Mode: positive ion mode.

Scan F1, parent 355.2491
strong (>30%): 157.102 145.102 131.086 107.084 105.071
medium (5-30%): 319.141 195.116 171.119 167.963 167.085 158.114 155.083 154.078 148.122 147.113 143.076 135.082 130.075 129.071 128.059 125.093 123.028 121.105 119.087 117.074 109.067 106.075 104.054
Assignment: Ion formula C20H35O5+; adduct and structure open. RT 29.5 min.
Annotated peaks: 105.071 C8H9+ | 119.087 C9H11+ | 129.071 C10H9+ | 131.086 C10H11+ | 135.082 C9H11O+ | 145.102 C11H13+ | 157.102 C12H13+ | 167.085 C13H11+

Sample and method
Listed for the study as a whole: mouse, rat, dog, Homo sapiens
MS platform: 6530 QTOF
Run details: material: liver microsomes; time: 4 hours
Study: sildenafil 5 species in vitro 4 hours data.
Keywords: sildeanfil, meatoblism, 5 speicis
Repository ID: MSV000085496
